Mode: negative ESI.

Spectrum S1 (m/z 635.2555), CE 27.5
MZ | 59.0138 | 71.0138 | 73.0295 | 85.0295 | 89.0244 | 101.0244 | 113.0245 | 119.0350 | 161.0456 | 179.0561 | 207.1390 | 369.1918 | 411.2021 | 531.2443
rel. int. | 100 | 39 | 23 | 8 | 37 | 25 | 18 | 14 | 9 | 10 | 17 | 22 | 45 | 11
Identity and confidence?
Ion formula C28H43O16-; adduct and structure open.

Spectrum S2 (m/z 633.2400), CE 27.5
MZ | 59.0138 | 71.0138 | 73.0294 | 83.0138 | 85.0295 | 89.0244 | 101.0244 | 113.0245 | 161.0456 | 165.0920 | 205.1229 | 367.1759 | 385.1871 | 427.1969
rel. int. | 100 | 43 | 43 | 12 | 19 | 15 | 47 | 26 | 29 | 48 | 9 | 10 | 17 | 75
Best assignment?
Ion formula C28H41O16-; adduct and structure open.

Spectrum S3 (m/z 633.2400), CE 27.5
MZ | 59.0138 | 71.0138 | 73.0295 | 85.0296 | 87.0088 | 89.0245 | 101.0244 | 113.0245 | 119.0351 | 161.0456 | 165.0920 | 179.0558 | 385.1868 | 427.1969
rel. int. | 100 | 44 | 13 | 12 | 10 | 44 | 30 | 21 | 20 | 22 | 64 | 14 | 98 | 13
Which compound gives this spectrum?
Ion formula C28H41O16-; adduct and structure open.

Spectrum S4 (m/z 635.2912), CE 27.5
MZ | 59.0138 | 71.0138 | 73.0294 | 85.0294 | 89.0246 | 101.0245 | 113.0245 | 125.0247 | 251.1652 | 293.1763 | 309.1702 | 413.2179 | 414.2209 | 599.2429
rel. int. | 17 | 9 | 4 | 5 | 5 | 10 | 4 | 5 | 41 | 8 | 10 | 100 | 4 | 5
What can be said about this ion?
Ion C29H47O15-, likely [M+CH3COO]- of C27H44O13; structure open. Likely class: Prenol lipids.

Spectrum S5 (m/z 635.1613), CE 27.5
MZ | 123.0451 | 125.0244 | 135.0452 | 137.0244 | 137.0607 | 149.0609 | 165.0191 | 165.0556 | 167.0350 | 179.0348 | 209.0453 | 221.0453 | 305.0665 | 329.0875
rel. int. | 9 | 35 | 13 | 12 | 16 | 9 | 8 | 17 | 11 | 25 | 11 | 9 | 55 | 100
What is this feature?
Best ion formula, uncertain: C29H31O16-.

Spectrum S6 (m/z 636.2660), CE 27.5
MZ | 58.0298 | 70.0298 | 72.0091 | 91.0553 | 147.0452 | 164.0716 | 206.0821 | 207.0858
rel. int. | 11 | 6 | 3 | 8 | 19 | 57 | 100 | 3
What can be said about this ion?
Formula C31H43NO13 ([M-H]-), rings plus double bonds: 11. No structure assigned.

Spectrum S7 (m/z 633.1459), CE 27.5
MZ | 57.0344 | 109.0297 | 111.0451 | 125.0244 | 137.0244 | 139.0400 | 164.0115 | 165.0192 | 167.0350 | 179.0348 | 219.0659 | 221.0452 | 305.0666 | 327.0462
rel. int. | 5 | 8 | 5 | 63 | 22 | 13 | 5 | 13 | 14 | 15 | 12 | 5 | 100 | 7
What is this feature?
Ion C29H29O16-, likely [M-H]- of C29H30O16; structure open.

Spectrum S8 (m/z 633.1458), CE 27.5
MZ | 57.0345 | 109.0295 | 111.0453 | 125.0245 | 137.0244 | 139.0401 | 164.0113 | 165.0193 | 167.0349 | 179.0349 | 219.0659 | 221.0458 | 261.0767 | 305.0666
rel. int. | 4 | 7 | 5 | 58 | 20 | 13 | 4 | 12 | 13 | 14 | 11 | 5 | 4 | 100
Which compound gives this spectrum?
Ion C29H29O16-, likely [M-H]- of C29H30O16; structure open.

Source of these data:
Source given for the study: Ardisia japonica
MS platform: Q Exactive
Dataset: Reference metabolome of Ardisia japonica, several tissues, redundant spectra removed
